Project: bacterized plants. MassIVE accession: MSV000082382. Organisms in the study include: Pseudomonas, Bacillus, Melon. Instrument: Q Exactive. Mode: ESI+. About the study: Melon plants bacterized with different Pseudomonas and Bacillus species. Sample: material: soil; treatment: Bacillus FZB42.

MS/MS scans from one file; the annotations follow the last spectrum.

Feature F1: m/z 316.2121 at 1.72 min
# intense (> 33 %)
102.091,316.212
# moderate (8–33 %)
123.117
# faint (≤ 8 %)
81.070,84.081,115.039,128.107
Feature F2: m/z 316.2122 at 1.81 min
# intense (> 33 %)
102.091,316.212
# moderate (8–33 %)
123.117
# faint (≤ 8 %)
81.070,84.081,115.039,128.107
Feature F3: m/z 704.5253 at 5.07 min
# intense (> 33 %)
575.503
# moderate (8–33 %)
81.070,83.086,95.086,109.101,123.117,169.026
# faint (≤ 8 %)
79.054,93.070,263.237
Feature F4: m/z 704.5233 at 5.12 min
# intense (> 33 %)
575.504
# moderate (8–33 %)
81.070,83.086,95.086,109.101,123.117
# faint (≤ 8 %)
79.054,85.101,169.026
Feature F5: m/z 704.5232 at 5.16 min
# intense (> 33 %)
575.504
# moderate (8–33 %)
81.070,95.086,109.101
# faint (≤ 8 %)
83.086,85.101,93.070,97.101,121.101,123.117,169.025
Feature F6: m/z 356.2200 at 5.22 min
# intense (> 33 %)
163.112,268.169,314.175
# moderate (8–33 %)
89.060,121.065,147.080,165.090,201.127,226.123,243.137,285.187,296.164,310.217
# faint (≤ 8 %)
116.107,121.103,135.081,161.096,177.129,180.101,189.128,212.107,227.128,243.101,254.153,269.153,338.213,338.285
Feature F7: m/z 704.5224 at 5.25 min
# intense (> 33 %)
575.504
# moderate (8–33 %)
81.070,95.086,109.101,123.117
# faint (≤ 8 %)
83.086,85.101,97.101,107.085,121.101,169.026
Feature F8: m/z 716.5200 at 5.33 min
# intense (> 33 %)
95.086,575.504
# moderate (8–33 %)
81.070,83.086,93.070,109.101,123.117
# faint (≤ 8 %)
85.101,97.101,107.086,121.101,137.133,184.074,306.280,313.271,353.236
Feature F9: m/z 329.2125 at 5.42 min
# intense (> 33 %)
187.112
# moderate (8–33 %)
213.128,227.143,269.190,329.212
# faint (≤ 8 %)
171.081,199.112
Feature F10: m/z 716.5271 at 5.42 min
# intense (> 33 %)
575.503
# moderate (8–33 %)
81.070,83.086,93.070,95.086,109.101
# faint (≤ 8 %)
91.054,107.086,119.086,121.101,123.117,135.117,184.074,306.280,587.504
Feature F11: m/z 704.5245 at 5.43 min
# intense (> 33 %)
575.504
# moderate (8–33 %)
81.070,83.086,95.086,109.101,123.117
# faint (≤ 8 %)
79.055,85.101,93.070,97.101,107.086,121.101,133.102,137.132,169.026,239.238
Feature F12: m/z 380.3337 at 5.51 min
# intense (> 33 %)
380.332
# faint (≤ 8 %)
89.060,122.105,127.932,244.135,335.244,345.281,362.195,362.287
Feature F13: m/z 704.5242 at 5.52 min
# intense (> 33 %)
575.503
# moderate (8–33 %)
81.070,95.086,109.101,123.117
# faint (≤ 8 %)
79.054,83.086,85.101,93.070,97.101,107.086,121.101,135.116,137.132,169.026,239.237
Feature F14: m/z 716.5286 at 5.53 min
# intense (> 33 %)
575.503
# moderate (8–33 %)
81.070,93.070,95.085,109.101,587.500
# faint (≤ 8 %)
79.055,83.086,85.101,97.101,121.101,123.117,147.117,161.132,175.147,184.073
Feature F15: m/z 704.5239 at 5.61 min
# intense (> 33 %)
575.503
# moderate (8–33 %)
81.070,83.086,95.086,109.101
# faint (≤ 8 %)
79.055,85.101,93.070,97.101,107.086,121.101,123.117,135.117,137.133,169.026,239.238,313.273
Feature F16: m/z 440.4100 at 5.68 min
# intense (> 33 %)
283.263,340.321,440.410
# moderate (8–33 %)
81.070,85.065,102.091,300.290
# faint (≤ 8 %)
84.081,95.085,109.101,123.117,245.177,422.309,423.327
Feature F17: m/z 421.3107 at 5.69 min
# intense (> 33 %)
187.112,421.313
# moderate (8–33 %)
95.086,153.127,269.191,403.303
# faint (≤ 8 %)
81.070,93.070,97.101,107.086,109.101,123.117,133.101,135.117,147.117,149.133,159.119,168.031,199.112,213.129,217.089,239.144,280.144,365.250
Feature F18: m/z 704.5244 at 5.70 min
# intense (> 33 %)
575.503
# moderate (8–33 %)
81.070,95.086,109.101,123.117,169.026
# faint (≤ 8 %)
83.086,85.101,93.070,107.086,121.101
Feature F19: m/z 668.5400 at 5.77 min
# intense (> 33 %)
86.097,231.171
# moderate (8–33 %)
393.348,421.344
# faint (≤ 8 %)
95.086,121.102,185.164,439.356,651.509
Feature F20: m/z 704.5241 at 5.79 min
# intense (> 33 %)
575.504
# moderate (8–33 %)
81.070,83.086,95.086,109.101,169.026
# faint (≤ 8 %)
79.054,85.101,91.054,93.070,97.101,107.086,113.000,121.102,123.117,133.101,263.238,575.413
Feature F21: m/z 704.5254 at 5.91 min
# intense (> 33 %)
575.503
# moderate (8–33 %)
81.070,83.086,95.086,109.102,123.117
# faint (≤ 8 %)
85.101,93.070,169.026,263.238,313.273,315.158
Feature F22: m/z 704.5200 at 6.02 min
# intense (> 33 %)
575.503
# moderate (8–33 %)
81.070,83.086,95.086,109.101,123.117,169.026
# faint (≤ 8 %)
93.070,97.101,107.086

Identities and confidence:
F1 (316.2121): Likely formula C16H29NO5 ([M+H]+, ion C16H30NO5+). Class: Fatty Acyls. Confidence 0.91.
Ranked candidates for C16H29NO5 [M+H]+: COC(=O)CCC(=O)OCCN1C(C)(C)CC(O)CC1(C)C: 0.11; CC1(C)CC(OC(=O)CCCC(=O)O)CC(C)(C)N1CCO (in silico): 0.03; COC(=O)CCC(=O)OC1CC(C)(C)N(CCO)C(C)(C)C1 (in silico): 0.03; none of these: 0.83
Peak assignments: 81.070 C6H9+; 102.091 C5H12NO+; 123.117 C9H15+; 316.212 C16H30NO5+ precursor
F2 (316.2122): Likely formula C16H29NO5 ([M+H]+, ion C16H30NO5+). Class: Fatty Acyls.
Ranked candidates for C16H29NO5 [M+H]+: COC(=O)CCC(=O)OCCN1C(C)(C)CC(O)CC1(C)C: 0.11; CC1(C)CC(OC(=O)CCCC(=O)O)CC(C)(C)N1CCO (in silico): 0.03; COC(=O)CCC(=O)OC1CC(C)(C)N(CCO)C(C)(C)C1 (in silico): 0.03; none of these: 0.83
Peak assignments: 81.070 C6H9+; 84.081 C5H10N+; 102.091 C5H12NO+; 115.039 C5H7O3+; 123.117 C9H15+; 316.212 C16H30NO5+ precursor
F3 (704.5253): The ion is C38H75NO8P+. Class: Glycerophospholipids.
Peak assignments: 81.070 C6H9+; 83.086 C6H11+; 93.070 C7H9+; 95.086 C7H11+; 109.101 C8H13+; 123.117 C9H15+; 169.026 C4H10O5P+; 575.503 C37H67O4+
F4 (704.5233): The ion is C38H75NO8P+. Class: Glycerophospholipids.
Peak assignments: 79.054 C6H7+; 81.070 C6H9+; 83.086 C6H11+; 85.101 C6H13+; 95.086 C7H11+; 109.101 C8H13+; 123.117 C9H15+; 169.026 C4H10O5P+; 575.504 C37H67O4+
F5 (704.5232): The ion is C38H75NO8P+. Class: Glycerophospholipids.
Peak assignments: 81.070 C6H9+; 83.086 C6H11+; 85.101 C6H13+; 93.070 C7H9+; 95.086 C7H11+; 97.101 C7H13+; 109.101 C8H13+; 123.117 C9H15+; 169.025 C4H10O5P+; 575.504 C37H67O4+
F6 (356.2200): The ion is C22H30NO3+. Confidence 0.95.
Peak assignments: 116.107 C6H14NO+; 121.065 C8H9O+; 135.081 C9H11O+; 147.080 C10H11O+; 161.096 C11H13O+; 163.112 C11H15O+; 165.090 C10H13O2+; 189.128 C13H17O+; 201.127 C14H17O+; 212.107 C14H14NO+; 226.123 C15H16NO+; 243.101 C15H15O3+; 243.137 C16H19O2+; 254.153 C17H20NO+; 268.169 C18H22NO+ (C4H8O2 lost); 269.153 C18H21O2+ (C4H9NO lost); 285.187 C19H25O2+ (C3H5NO lost); 296.164 C19H22NO2+ (C3H8O lost); 310.217 C21H28NO+ (CH2O2 lost); 314.175 C19H24NO3+ (C3H6 lost); 338.213 C22H28NO2+ (H2O lost)
F7 (704.5224): The ion is C38H75NO8P+. Class: Glycerophospholipids. Confidence 1.00.
Peak assignments: 81.070 C6H9+; 83.086 C6H11+; 85.101 C6H13+; 95.086 C7H11+; 97.101 C7H13+; 107.085 C8H11+; 109.101 C8H13+; 123.117 C9H15+; 169.026 C4H10O5P+; 575.504 C37H67O4+
F8 (716.5200): Fragments are those of a phosphatidylethanolamine. Mass fits PE 34:2, C39H74NO8P, as [M+H]+.
Peak assignments: 81.070 C6H9+; 83.086 C6H11+; 85.101 C6H13+; 93.070 C7H9+; 95.086 C7H11+; 97.101 C7H13+; 107.086 C8H11+; 109.101 C8H13+; 121.101 C9H13+; 123.117 C9H15+; 306.280 C20H36NO+; 575.504 C37H67O4+
F9 (329.2125): Likely formula C21H28O3 ([M+H]+, ion C21H29O3+). Class: Prenol lipids.
Ranked candidates for C21H28O3 [M+H]+: methyl 7-oxodehydroabietate, COC(=O)C1(C)CCCC2(C)c3ccc(C(C)C)cc3C(=O)CC12: 0.49; COC(=O)C1(C)CCCC2(C)c3cc(O)c(C(C)C)cc3C=CC12: 0.14; C=C(C)c1cc(O)cc2c1CCC1C(C)(C(=O)OC)CCCC21C: 0.06; none of these: 0.31
Peak assignments: 171.081 C12H11O+; 187.112 C13H15O+; 199.112 C14H15O+; 213.128 C15H17O+; 227.143 C16H19O+; 269.190 C19H25O+ (C2H4O2 lost); 329.212 C21H29O3+ precursor
F10 (716.5271): Level 3: PE 34:2 | C39H74NO8P | [M+H]+.
Peak assignments: 81.070 C6H9+; 83.086 C6H11+; 93.070 C7H9+; 95.086 C7H11+; 107.086 C8H11+; 109.101 C8H13+; 121.101 C9H13+; 123.117 C9H15+; 575.503 C37H67O4+; 587.504 C38H67O4+
F11 (704.5245): The ion is C38H75NO8P+. Class: Glycerophospholipids.
Peak assignments: 79.055 C6H7+; 81.070 C6H9+; 83.086 C6H11+; 85.101 C6H13+; 93.070 C7H9+; 95.086 C7H11+; 97.101 C7H13+; 109.101 C8H13+; 121.101 C9H13+; 123.117 C9H15+; 169.026 C4H10O5P+; 575.504 C37H67O4+
F12 (380.3337): No confident match or formula.
F13 (704.5242): The ion is C38H75NO8P+. Class: Glycerophospholipids. Confidence 1.00.
Peak assignments: 81.070 C6H9+; 83.086 C6H11+; 85.101 C6H13+; 93.070 C7H9+; 95.086 C7H11+; 97.101 C7H13+; 107.086 C8H11+; 109.101 C8H13+; 121.101 C9H13+; 123.117 C9H15+; 137.132 C10H17+; 169.026 C4H10O5P+; 575.503 C37H67O4+
F14 (716.5286): The ion is C39H75NO8P+. Class: Glycerophospholipids.
Peak assignments: 79.055 C6H7+; 81.070 C6H9+; 83.086 C6H11+; 93.070 C7H9+; 95.085 C7H11+; 97.101 C7H13+; 109.101 C8H13+; 121.101 C9H13+; 123.117 C9H15+; 161.132 C12H17+; 575.503 C37H67O4+; 587.500 C38H67O4+
F15 (704.5239): The ion is C38H75NO8P+. Class: Glycerophospholipids.
Peak assignments: 81.070 C6H9+; 83.086 C6H11+; 85.101 C6H13+; 93.070 C7H9+; 95.086 C7H11+; 97.101 C7H13+; 107.086 C8H11+; 109.101 C8H13+; 123.117 C9H15+; 169.026 C4H10O5P+; 575.503 C37H67O4+
F16 (440.4100): Likely formula C27H53NO3 ([M+H]+, ion C27H54NO3+). Confidence 0.95.
Ranked candidates for C27H53NO3 [M+H]+: CCCCCCCCCCCCCCCC(=O)OCCN1C(C)(C)CC(O)CC1(C)C (in silico): 0.20; none of these: 0.80
Peak assignments: 81.070 C6H9+; 84.081 C5H10N+; 85.065 C5H9O+; 95.085 C7H11+; 102.091 C5H12NO+; 109.101 C8H13+; 283.263 C18H35O2+; 300.290 C18H38NO2+; 340.321 C21H42NO2+; 440.410 C27H54NO3+ precursor
F17 (421.3107): The ion is C29H41O2+. Class: Prenol lipids. Confidence 0.99.
Peak assignments: 81.070 C6H9+; 95.086 C7H11+; 109.101 C8H13+; 123.117 C9H15+; 133.101 C10H13+; 135.117 C10H15+; 147.117 C11H15+; 149.133 C11H17+; 153.127 C10H17O+; 187.112 C13H15O+; 199.112 C14H15O+; 269.191 C19H25O+; 365.250 C25H33O2+ (C4H8 lost); 403.303 C29H39O+ (H2O lost); 421.313 C29H41O2+ precursor
F18 (704.5244): The ion is C38H75NO8P+. Class: Glycerophospholipids. Confidence 1.00.
Peak assignments: 81.070 C6H9+; 83.086 C6H11+; 85.101 C6H13+; 93.070 C7H9+; 95.086 C7H11+; 107.086 C8H11+; 109.101 C8H13+; 121.101 C9H13+; 123.117 C9H15+; 169.026 C4H10O5P+; 575.503 C37H67O4+
F19 (668.5400): Not annotated.
F20 (704.5241): The ion is C38H75NO8P+. Class: Glycerophospholipids. Confidence 1.00.
Peak assignments: 81.070 C6H9+; 83.086 C6H11+; 95.086 C7H11+; 97.101 C7H13+; 109.101 C8H13+; 169.026 C4H10O5P+; 575.504 C37H67O4+
F21 (704.5254): The ion is C38H75NO8P+. Class: Glycerophospholipids. Confidence 1.00.
Peak assignments: 81.070 C6H9+; 83.086 C6H11+; 85.101 C6H13+; 93.070 C7H9+; 95.086 C7H11+; 109.102 C8H13+; 123.117 C9H15+; 169.026 C4H10O5P+; 263.238 C18H31O+; 575.503 C37H67O4+
F22 (704.5200): The ion is C38H75NO8P+. Class: Glycerophospholipids. Confidence 1.00.
Peak assignments: 81.070 C6H9+; 83.086 C6H11+; 95.086 C7H11+; 109.101 C8H13+; 123.117 C9H15+; 169.026 C4H10O5P+; 575.503 C37H67O4+
